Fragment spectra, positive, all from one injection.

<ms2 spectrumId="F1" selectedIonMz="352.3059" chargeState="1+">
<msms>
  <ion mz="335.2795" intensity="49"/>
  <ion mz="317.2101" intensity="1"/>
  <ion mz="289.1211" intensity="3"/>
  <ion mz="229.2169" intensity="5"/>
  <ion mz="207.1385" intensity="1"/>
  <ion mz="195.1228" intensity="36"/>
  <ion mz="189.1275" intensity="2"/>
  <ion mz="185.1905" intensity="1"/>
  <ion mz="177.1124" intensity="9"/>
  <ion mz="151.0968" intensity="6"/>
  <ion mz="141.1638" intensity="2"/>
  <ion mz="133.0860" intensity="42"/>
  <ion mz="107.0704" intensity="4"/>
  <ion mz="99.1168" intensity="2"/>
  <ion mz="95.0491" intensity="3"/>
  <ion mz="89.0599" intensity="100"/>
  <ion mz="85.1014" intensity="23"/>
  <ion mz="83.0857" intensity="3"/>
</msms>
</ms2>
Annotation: Ion C18H42NO5+, likely [M+NH4]+ of C18H38O5; structure open. Likely class: Organooxygen compounds. Eluted at 9.8 min.
Structure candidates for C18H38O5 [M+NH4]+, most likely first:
- 0.37 2-[2-[2-(2-decoxyethoxy)ethoxy]ethoxy]ethanol, CCCCCCCCCCOCCOCCOCCOCCO
- 0.05 2-[2-[2-[2-(8-methylnonoxy)ethoxy]ethoxy]ethoxy]ethanol, CC(C)CCCCCCCOCCOCCOCCOCCO
- 0.58 none of these
Fragment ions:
- 335.2795 = C18H39O5+ (NH3 lost)
- 195.1228 = C8H19O5+
- 151.0968 = C6H15O4+
- 107.0704 = C4H11O3+
- 85.1014 = C6H13+

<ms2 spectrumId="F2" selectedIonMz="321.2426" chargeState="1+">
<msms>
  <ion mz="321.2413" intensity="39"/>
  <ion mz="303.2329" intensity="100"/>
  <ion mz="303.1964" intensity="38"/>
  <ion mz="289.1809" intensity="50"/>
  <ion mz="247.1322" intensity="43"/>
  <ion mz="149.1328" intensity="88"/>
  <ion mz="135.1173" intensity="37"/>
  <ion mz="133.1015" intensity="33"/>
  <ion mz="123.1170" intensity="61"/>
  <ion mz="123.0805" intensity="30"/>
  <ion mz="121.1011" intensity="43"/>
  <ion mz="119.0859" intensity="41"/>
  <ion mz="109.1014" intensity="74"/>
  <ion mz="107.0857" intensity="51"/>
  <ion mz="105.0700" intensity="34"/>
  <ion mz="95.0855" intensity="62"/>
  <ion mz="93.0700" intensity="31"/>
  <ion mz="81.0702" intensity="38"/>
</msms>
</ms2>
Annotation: Ion formula C20H33O3+; adduct and structure open. Likely class: Prenol lipids. Eluted at 9.8 min.
Fragment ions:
- 321.2413 = C20H33O3+ (precursor)
- 303.2329 = C20H31O2+ (H2O lost)
- 149.1328 = C11H17+
- 135.1173 = C10H15+
- 133.1015 = C10H13+
- 123.1170 = C9H15+
- 123.0805 = C8H11O+
- 121.1011 = C9H13+
- 119.0859 = C9H11+
- 109.1014 = C8H13+
- 107.0857 = C8H11+
- 105.0700 = C8H9+
- 95.0855 = C7H11+
- 93.0700 = C7H9+
- 81.0702 = C6H9+

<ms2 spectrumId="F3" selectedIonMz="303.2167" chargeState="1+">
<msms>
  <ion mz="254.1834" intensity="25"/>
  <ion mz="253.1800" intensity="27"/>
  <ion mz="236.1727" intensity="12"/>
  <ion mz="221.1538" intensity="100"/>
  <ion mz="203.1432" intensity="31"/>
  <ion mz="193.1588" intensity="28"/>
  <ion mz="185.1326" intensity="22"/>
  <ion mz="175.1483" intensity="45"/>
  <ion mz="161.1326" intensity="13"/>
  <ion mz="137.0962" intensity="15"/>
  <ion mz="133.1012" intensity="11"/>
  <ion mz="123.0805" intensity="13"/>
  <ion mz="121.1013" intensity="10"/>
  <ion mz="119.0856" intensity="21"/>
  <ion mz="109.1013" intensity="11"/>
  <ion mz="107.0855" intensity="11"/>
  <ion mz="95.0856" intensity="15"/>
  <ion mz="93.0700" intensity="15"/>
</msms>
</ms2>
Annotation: Ion C16H31O5+, likely [M+H]+ of C16H30O5; structure open. Eluted at 9.4 min.
Fragment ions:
- 253.1800 = C15H25O3+ (CH6O2 lost)
- 221.1538 = C14H21O2+ (C2H10O3 lost)
- 203.1432 = C14H19O+
- 193.1588 = C13H21O+
- 185.1326 = C14H17+
- 175.1483 = C13H19+
- 161.1326 = C12H17+
- 137.0962 = C9H13O+
- 133.1012 = C10H13+
- 123.0805 = C8H11O+
- 121.1013 = C9H13+
- 119.0856 = C9H11+
- 109.1013 = C8H13+
- 107.0855 = C8H11+
- 95.0856 = C7H11+
- 93.0700 = C7H9+

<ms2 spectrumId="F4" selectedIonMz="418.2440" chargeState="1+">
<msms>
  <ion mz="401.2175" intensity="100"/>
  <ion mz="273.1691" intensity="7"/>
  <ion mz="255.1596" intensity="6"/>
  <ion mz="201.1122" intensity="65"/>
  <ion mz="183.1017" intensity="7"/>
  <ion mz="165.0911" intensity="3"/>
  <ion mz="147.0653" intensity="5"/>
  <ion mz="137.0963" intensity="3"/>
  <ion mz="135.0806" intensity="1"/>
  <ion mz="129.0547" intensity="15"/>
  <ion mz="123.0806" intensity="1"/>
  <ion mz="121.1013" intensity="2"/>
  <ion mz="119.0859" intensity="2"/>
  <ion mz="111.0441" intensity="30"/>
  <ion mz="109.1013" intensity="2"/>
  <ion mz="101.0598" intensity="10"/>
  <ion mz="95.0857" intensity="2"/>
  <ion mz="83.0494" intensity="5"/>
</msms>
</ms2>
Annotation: Ion formula C20H36NO8+; adduct and structure open. Likely class: Carboxylic acids and derivatives. Eluted at 9.2 min.
Fragment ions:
- 401.2175 = C20H33O8+ (NH3 lost)
- 273.1691 = C14H25O5+
- 255.1596 = C14H23O4+
- 201.1122 = C10H17O4+
- 183.1017 = C10H15O3+
- 147.0653 = C6H11O4+
- 129.0547 = C6H9O3+
- 111.0441 = C6H7O2+
- 101.0598 = C5H9O2+
- 83.0494 = C5H7O+

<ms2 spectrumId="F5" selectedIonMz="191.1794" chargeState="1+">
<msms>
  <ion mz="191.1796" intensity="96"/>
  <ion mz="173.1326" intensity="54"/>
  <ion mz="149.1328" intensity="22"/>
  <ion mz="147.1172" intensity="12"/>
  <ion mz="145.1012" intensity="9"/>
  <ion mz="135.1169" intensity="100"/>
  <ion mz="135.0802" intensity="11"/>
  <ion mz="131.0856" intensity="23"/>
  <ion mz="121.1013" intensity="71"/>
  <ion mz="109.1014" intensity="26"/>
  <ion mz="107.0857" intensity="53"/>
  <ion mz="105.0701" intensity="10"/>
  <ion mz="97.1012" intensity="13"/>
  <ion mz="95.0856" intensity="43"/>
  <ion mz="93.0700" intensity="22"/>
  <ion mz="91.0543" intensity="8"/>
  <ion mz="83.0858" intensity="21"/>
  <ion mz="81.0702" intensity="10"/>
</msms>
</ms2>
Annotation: Ion formula C14H23+; adduct and structure open. Eluted at 9.2 min.
Fragment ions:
- 191.1796 = C14H23+ (precursor)
- 149.1328 = C11H17+ (C3H6 lost)
- 147.1172 = C11H15+ (C3H8 lost)
- 135.1169 = C10H15+ (C4H8 lost)
- 121.1013 = C9H13+ (C5H10 lost)
- 109.1014 = C8H13+ (C6H10 lost)
- 107.0857 = C8H11+ (C6H12 lost)
- 105.0701 = C8H9+ (C6H14 lost)
- 97.1012 = C7H13+ (C7H10 lost)
- 95.0856 = C7H11+ (C7H12 lost)
- 93.0700 = C7H9+ (C7H14 lost)
- 91.0543 = C7H7+
- 83.0858 = C6H11+
- 81.0702 = C6H9+

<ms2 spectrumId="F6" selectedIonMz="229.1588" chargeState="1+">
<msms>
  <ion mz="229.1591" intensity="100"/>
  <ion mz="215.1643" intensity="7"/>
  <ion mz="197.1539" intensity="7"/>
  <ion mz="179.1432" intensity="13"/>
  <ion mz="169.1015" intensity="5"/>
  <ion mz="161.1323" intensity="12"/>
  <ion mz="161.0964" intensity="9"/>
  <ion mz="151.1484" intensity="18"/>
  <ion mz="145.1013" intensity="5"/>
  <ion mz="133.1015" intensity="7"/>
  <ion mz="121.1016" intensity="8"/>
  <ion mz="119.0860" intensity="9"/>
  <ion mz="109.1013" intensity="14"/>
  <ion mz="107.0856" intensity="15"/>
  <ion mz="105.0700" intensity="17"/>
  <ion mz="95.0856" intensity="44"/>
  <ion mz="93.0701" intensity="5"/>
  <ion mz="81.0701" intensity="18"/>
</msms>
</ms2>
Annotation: Ion formula C16H21O+; adduct and structure open. Eluted at 9.7 min.
Fragment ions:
- 229.1591 = C16H21O+ (precursor)
- 179.1432 = C12H19O+ (C4H2 lost)
- 169.1015 = C13H13+ (C3H8O lost)
- 161.1323 = C12H17+ (C4H4O lost)
- 161.0964 = C11H13O+ (C5H8 lost)
- 145.1013 = C11H13+ (C5H8O lost)
- 133.1015 = C10H13+ (C6H8O lost)
- 121.1016 = C9H13+
- 119.0860 = C9H11+
- 109.1013 = C8H13+
- 107.0856 = C8H11+
- 105.0700 = C8H9+
- 95.0856 = C7H11+
- 93.0701 = C7H9+
- 81.0701 = C6H9+

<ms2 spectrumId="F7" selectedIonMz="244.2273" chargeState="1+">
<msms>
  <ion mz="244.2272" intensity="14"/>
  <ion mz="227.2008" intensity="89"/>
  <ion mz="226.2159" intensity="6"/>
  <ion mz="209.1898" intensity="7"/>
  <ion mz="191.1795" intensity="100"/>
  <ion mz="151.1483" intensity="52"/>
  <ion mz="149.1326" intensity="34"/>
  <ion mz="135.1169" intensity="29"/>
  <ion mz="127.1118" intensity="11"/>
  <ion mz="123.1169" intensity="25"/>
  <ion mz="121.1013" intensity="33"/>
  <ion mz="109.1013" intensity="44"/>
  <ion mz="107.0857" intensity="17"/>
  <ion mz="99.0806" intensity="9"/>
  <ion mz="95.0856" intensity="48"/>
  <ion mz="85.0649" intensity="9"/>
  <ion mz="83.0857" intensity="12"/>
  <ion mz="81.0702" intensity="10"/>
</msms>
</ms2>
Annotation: Ion formula C14H30NO2+; adduct and structure open. Eluted at 9.2 min.
Fragment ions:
- 244.2272 = C14H30NO2+ (precursor)
- 227.2008 = C14H27O2+ (NH3 lost)
- 226.2159 = C14H28NO+ (H2O lost)
- 209.1898 = C14H25O+ (H2O + NH3 lost)
- 191.1795 = C14H23+ (2 H2O + NH3 lost)
- 151.1483 = C11H19+ (C3H11NO2 lost)
- 149.1326 = C11H17+ (C3H13NO2 lost)
- 127.1118 = C8H15O+
- 123.1169 = C9H15+
- 121.1013 = C9H13+
- 109.1013 = C8H13+
- 107.0857 = C8H11+
- 99.0806 = C6H11O+
- 95.0856 = C7H11+
- 85.0649 = C5H9O+
- 83.0857 = C6H11+
- 81.0702 = C6H9+

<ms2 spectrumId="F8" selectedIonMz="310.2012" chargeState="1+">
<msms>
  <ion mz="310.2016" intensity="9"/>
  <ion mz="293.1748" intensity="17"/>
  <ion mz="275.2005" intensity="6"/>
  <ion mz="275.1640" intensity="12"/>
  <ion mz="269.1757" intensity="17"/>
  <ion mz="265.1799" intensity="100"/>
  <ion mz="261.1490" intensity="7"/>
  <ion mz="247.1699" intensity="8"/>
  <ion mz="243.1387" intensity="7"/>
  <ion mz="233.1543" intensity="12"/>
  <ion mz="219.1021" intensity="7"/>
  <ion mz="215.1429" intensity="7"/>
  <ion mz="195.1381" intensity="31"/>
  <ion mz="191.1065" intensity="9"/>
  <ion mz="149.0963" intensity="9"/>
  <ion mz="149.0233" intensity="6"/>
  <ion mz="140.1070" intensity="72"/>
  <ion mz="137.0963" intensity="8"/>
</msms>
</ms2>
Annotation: Ion formula C17H28NO4+; adduct and structure open. Eluted at 9.3 min.
Fragment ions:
- 310.2016 = C17H28NO4+ (precursor)
- 293.1748 = C17H25O4+ (NH3 lost)
- 275.1640 = C17H23O3+ (H2O + NH3 lost)
- 269.1757 = C15H25O4+ (C2H3N lost)
- 265.1799 = C16H25O3+ (CH3NO lost)
- 261.1490 = C16H21O3+ (CH7NO lost)
- 247.1699 = C16H23O2+ (CH5NO2 lost)
- 243.1387 = C16H19O2+ (CH9NO2 lost)
- 233.1543 = C15H21O2+ (C2H7NO2 lost)
- 215.1429 = C15H19O+ (C2H9NO3 lost)
- 195.1381 = C12H19O2+
- 191.1065 = C12H15O2+
- 149.0963 = C10H13O+
- 149.0233 = C8H5O3+
- 137.0963 = C9H13O+

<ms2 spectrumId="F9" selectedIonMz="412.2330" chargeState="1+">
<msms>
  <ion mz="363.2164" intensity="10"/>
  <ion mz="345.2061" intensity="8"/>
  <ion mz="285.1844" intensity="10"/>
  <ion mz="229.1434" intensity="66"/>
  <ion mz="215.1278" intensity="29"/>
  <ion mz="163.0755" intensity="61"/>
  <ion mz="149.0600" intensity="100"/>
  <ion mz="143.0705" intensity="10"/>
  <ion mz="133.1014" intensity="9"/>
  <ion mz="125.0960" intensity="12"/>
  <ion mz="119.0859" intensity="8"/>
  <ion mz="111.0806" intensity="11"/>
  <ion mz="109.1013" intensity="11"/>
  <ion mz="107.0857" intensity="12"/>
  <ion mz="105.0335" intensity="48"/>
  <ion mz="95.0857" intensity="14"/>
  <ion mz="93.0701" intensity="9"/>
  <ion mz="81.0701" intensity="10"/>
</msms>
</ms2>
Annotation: Ion C21H34NO7+, likely [M+NH4]+ of C21H30O7; structure open. Eluted at 9.8 min.
Fragment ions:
- 285.1844 = C19H25O2+
- 229.1434 = C12H21O4+
- 215.1278 = C11H19O4+
- 163.0755 = C10H11O2+
- 149.0600 = C9H9O2+
- 143.0705 = C7H11O3+
- 133.1014 = C10H13+
- 125.0960 = C8H13O+
- 119.0859 = C9H11+
- 111.0806 = C7H11O+
- 109.1013 = C8H13+
- 107.0857 = C8H11+
- 105.0335 = C7H5O+
- 95.0857 = C7H11+
- 93.0701 = C7H9+
- 81.0701 = C6H9+

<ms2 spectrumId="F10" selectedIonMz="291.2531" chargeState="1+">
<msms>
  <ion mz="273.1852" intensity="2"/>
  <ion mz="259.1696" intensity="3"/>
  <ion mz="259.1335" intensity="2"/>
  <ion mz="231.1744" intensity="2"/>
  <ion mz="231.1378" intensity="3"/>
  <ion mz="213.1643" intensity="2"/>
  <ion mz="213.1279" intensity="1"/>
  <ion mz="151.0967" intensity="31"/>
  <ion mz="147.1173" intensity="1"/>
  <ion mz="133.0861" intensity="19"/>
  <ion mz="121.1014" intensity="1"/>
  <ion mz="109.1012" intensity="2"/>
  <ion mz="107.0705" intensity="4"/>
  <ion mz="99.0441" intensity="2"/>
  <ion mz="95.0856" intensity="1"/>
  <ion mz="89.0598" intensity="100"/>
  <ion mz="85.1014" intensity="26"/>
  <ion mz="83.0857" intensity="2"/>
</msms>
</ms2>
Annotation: Ion C16H35O4+, likely [M+H]+ of C16H34O4; structure open. Likely class: Organooxygen compounds. Eluted at 9.8 min.
Structure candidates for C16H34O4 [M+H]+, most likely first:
- 0.30 2-[2-(2-decoxyethoxy)ethoxy]ethanol, CCCCCCCCCCOCCOCCOCCO
- 0.16 2-[2-[2-(8-methylnonoxy)ethoxy]ethoxy]ethanol, CC(C)CCCCCCCOCCOCCOCCO
- 0.06 2-[2-[2-(7-methylnonoxy)ethoxy]ethoxy]ethanol, CCC(C)CCCCCCOCCOCCOCCO
- 0.06 2-[2-[2-(3-methylnonoxy)ethoxy]ethoxy]ethanol, CCCCCCC(C)CCOCCOCCOCCO
- 0.42 none of these
Fragment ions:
- 151.0967 = C6H15O4+
- 107.0705 = C4H11O3+
- 85.1014 = C6H13+

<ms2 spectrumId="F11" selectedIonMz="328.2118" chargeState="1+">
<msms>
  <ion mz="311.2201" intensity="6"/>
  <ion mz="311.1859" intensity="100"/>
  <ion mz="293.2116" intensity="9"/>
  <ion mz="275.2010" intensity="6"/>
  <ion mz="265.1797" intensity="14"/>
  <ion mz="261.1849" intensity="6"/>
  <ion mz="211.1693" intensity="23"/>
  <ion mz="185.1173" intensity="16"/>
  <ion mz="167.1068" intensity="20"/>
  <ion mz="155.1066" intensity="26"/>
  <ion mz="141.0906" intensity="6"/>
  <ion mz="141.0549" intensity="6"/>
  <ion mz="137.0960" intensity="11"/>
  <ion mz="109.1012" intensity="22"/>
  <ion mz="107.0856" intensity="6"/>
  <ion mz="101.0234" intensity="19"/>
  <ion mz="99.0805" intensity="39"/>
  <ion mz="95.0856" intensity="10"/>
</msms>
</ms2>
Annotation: Ion C17H30NO5+, likely [M+NH4]+ of C17H26O5; structure open. Eluted at 9.3 min.
Fragment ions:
- 311.1859 = C17H27O5+ (NH3 lost)
- 265.1797 = C16H25O3+ (CH5NO2 lost)
- 211.1693 = C13H23O2+
- 185.1173 = C10H17O3+
- 167.1068 = C10H15O2+
- 155.1066 = C9H15O2+
- 141.0906 = C8H13O2+
- 141.0549 = C7H9O3+
- 137.0960 = C9H13O+
- 109.1012 = C8H13+
- 107.0856 = C8H11+
- 101.0234 = C4H5O3+
- 99.0805 = C6H11O+
- 95.0856 = C7H11+

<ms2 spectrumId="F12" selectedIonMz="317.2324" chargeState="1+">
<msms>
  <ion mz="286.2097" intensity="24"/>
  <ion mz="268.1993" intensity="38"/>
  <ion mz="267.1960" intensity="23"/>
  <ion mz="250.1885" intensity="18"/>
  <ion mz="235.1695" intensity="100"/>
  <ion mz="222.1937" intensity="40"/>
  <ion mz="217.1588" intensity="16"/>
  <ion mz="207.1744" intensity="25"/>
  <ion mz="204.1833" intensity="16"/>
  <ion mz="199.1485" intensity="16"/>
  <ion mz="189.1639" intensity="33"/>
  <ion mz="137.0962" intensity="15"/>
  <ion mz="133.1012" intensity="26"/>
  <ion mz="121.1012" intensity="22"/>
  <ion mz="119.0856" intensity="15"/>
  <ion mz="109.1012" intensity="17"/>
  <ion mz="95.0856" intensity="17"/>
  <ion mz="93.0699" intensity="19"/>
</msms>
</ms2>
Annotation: Ion C17H33O5+, likely [M+H]+ of C17H32O5; structure open. Eluted at 9.8 min.
Fragment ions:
- 267.1960 = C16H27O3+ (CH6O2 lost)
- 235.1695 = C15H23O2+ (C2H10O3 lost)
- 217.1588 = C15H21O+
- 207.1744 = C14H23O+
- 199.1485 = C15H19+
- 189.1639 = C14H21+
- 137.0962 = C9H13O+
- 133.1012 = C10H13+
- 121.1012 = C9H13+
- 119.0856 = C9H11+
- 109.1012 = C8H13+
- 95.0856 = C7H11+
- 93.0699 = C7H9+

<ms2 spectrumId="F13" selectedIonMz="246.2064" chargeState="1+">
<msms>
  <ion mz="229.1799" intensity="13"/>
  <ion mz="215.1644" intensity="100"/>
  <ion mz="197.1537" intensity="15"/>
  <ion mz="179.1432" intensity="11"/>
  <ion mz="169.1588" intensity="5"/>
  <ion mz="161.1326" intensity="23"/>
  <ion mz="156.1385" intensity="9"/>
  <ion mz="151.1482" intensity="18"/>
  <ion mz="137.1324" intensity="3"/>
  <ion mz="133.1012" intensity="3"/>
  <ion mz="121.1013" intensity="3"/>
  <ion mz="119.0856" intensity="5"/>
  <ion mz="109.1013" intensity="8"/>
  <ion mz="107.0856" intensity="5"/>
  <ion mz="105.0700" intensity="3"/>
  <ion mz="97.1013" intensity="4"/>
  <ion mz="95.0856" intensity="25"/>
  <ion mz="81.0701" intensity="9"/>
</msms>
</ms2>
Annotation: Ion formula C13H28NO3+; adduct and structure open. Eluted at 9.5 min.
Fragment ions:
- 229.1799 = C13H25O3+ (NH3 lost)
- 215.1644 = C12H23O3+ (CH5N lost)
- 197.1537 = C12H21O2+ (CH7NO lost)
- 179.1432 = C12H19O+ (CH9NO2 lost)
- 169.1588 = C11H21O+ (C2H7NO2 lost)
- 161.1326 = C12H17+ (CH11NO3 lost)
- 156.1385 = C9H18NO+ (C4H10O2 lost)
- 151.1482 = C11H19+ (C2H9NO3 lost)
- 119.0856 = C9H11+
- 109.1013 = C8H13+
- 107.0856 = C8H11+
- 97.1013 = C7H13+
- 95.0856 = C7H11+
- 81.0701 = C6H9+

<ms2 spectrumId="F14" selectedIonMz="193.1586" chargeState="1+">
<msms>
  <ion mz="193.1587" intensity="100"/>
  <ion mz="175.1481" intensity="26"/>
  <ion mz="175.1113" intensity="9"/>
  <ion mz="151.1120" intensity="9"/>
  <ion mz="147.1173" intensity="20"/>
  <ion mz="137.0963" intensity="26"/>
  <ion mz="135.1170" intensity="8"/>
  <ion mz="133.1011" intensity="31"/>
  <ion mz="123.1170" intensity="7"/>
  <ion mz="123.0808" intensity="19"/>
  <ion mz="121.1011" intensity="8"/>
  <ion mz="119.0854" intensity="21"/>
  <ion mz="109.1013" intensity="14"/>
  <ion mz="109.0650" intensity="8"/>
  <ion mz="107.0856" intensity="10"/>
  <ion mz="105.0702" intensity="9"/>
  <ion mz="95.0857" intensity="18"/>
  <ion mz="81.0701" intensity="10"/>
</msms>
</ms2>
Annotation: Ion formula C13H21O+; adduct and structure open. Eluted at 9.3 min.
Fragment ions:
- 193.1587 = C13H21O+ (precursor)
- 175.1481 = C13H19+ (H2O lost)
- 151.1120 = C10H15O+ (C3H6 lost)
- 147.1173 = C11H15+ (C2H6O lost)
- 137.0963 = C9H13O+ (C4H8 lost)
- 135.1170 = C10H15+ (C3H6O lost)
- 133.1011 = C10H13+ (C3H8O lost)
- 123.1170 = C9H15+ (C4H6O lost)
- 123.0808 = C8H11O+ (C5H10 lost)
- 121.1011 = C9H13+ (C4H8O lost)
- 119.0854 = C9H11+ (C4H10O lost)
- 109.1013 = C8H13+ (C5H8O lost)
- 109.0650 = C7H9O+ (C6H12 lost)
- 107.0856 = C8H11+ (C5H10O lost)
- 105.0702 = C8H9+ (C5H12O lost)
- 95.0857 = C7H11+ (C6H10O lost)
- 81.0701 = C6H9+

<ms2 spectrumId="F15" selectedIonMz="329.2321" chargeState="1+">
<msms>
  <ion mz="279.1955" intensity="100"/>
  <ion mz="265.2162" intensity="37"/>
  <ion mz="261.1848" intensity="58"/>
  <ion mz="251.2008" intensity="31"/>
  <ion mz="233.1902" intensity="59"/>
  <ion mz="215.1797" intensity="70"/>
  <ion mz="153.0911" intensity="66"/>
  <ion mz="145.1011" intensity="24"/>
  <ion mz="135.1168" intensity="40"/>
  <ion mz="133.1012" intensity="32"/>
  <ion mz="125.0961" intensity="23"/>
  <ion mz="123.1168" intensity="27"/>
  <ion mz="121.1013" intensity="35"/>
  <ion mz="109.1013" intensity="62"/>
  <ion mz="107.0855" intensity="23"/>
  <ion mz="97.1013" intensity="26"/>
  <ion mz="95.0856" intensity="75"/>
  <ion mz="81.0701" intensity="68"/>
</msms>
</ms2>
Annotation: Level 3: related to the [M+H]+ ion of a known compound, O=C(O)CCCCCCCCCCC(=O)CCCCC(=O)O, with +CH2 (+14.0157 Da). So [M+H]+ of C18H32O5. The formula is firmer than the structure. Eluted at 9.2 min.
Fragment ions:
- 279.1955 = C17H27O3+ (CH6O2 lost)
- 265.2162 = C17H29O2+ (CH2O2 + H2O lost)
- 261.1848 = C17H25O2+ (CH8O3 lost)
- 251.2008 = C16H27O2+ (C2H6O3 lost)
- 233.1902 = C16H25O+ (C2H8O4 lost)
- 215.1797 = C16H23+
- 145.1011 = C11H13+
- 135.1168 = C10H15+
- 133.1012 = C10H13+
- 125.0961 = C8H13O+
- 123.1168 = C9H15+
- 121.1013 = C9H13+
- 109.1013 = C8H13+
- 107.0855 = C8H11+
- 97.1013 = C7H13+
- 95.0856 = C7H11+
- 81.0701 = C6H9+

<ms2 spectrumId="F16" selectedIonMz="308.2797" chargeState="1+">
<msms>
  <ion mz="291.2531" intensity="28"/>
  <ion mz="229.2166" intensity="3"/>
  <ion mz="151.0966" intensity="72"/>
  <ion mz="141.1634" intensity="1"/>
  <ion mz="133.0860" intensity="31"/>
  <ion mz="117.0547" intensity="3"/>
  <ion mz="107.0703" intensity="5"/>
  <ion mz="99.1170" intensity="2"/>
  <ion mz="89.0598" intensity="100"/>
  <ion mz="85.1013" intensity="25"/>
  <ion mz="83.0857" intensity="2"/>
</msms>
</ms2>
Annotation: Ion C16H38NO4+, likely [M+NH4]+ of C16H34O4; structure open. Likely class: Organooxygen compounds. Eluted at 9.8 min.
Structure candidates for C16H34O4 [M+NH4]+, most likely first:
- 0.55 2-[2-(2-decoxyethoxy)ethoxy]ethanol, CCCCCCCCCCOCCOCCOCCO
- 0.11 2-[2-[2-(8-methylnonoxy)ethoxy]ethoxy]ethanol, CC(C)CCCCCCCOCCOCCOCCO
- 0.34 none of these
Fragment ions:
- 291.2531 = C16H35O4+ (NH3 lost)
- 151.0966 = C6H15O4+
- 107.0703 = C4H11O3+
- 85.1013 = C6H13+

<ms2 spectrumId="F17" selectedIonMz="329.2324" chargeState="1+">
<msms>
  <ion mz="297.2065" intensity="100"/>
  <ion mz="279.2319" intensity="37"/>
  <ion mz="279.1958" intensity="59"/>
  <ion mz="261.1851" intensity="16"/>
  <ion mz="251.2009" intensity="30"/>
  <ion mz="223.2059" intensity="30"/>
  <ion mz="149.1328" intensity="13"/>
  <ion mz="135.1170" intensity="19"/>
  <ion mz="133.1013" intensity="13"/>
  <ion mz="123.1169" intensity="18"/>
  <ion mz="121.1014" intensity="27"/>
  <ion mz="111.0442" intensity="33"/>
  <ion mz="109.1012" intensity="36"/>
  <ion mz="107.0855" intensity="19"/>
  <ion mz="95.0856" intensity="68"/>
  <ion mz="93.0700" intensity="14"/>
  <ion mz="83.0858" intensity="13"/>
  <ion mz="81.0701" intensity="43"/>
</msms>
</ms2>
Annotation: Ion C18H33O5+, likely [M+H]+ of C18H32O5; structure open. Eluted at 9.7 min.
Fragment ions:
- 297.2065 = C17H29O4+ (CH4O lost)
- 279.1958 = C17H27O3+ (CH6O2 lost)
- 261.1851 = C17H25O2+ (CH8O3 lost)
- 251.2009 = C16H27O2+ (C2H6O3 lost)
- 223.2059 = C15H27O+
- 149.1328 = C11H17+
- 135.1170 = C10H15+
- 133.1013 = C10H13+
- 123.1169 = C9H15+
- 121.1014 = C9H13+
- 111.0442 = C6H7O2+
- 109.1012 = C8H13+
- 107.0855 = C8H11+
- 95.0856 = C7H11+
- 93.0700 = C7H9+
- 83.0858 = C6H11+
- 81.0701 = C6H9+

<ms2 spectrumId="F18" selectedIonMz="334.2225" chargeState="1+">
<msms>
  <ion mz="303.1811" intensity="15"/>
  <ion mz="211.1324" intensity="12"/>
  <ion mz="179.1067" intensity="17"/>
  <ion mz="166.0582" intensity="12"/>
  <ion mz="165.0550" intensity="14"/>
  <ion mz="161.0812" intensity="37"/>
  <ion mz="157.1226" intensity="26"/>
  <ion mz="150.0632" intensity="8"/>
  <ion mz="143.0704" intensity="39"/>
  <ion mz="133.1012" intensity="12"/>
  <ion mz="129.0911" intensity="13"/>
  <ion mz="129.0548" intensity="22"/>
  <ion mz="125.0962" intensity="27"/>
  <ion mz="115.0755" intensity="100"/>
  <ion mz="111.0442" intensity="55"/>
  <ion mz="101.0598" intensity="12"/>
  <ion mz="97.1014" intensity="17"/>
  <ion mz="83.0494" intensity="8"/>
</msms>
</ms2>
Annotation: Ion C16H32NO6+, likely [M+NH4]+ of C16H28O6; structure open. Eluted at 9.4 min.
Fragment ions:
- 303.1811 = C15H27O6+ (CH5N lost)
- 179.1067 = C11H15O2+
- 165.0550 = C9H9O3+
- 161.0812 = C7H13O4+
- 157.1226 = C9H17O2+
- 143.0704 = C7H11O3+
- 133.1012 = C10H13+
- 129.0911 = C7H13O2+
- 129.0548 = C6H9O3+
- 125.0962 = C8H13O+
- 115.0755 = C6H11O2+
- 111.0442 = C6H7O2+
- 101.0598 = C5H9O2+
- 97.1014 = C7H13+
- 83.0494 = C5H7O+

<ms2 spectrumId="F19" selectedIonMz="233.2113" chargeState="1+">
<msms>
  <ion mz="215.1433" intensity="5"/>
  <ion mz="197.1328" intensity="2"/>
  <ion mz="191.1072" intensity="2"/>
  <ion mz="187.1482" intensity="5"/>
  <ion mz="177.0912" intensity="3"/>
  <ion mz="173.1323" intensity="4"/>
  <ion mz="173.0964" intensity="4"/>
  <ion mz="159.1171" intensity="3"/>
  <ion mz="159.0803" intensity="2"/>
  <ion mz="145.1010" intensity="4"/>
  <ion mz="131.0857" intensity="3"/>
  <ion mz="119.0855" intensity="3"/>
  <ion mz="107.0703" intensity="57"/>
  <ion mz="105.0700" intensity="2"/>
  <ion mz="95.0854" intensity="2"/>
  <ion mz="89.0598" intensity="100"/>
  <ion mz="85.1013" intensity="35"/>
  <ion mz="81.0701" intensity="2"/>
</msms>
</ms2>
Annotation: Ion C13H29O3+, likely [M+H]+ of C13H28O3; structure open. Eluted at 9.4 min.
Structure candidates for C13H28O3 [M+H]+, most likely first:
- 0.27 2-(2-nonoxyethoxy)ethanol, CCCCCCCCCOCCOCCO
- 0.10 2-[2-(7-methyloctoxy)ethoxy]ethanol, CC(C)CCCCCCOCCOCCO
- 0.63 none of these
Fragment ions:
- 107.0703 = C4H11O3+
- 85.1013 = C6H13+

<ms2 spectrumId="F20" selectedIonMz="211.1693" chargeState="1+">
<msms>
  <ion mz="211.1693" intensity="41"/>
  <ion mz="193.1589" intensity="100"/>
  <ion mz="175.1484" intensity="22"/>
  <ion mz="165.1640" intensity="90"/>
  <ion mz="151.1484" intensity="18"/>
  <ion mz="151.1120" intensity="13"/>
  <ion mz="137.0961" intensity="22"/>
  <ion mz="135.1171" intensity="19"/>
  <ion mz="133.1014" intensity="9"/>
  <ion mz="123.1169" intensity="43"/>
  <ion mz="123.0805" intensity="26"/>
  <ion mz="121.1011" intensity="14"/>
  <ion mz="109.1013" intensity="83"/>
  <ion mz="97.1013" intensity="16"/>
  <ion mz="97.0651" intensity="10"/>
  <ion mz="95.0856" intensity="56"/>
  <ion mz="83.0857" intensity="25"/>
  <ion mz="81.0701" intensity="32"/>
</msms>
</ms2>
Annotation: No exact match. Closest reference: 5-(6-Methyl-6-hydroxyheptyl)furan-2(5H)-one, CC(C)(O)CCCCCC1C=CC(=O)O1 ([M+H-H2O]+ 195.1380), shifted by +16.0313 (+CH4). That gives C13H23O2+. The formula is firmer than the structure. Eluted at 9.4 min.
Fragment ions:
- 211.1693 = C13H23O2+ (precursor)
- 193.1589 = C13H21O+ (H2O lost)
- 175.1484 = C13H19+ (2 H2O lost)
- 165.1640 = C12H21+ (CH2O2 lost)
- 151.1484 = C11H19+ (C2H4O2 lost)
- 151.1120 = C10H15O+ (C3H8O lost)
- 137.0961 = C9H13O+ (C4H10O lost)
- 135.1171 = C10H15+ (C3H8O2 lost)
- 133.1014 = C10H13+ (C3H10O2 lost)
- 123.1169 = C9H15+ (C4H8O2 lost)
- 123.0805 = C8H11O+ (C5H12O lost)
- 121.1011 = C9H13+ (C4H10O2 lost)
- 109.1013 = C8H13+
- 97.1013 = C7H13+
- 97.0651 = C6H9O+
- 95.0856 = C7H11+
- 83.0857 = C6H11+
- 81.0701 = C6H9+

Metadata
Source given for the study: environmental samples
Sample metadata: extract: PPL solid-phase extraction; material: algae extract 5% in marine DOM; method: laboratory 1
Dataset: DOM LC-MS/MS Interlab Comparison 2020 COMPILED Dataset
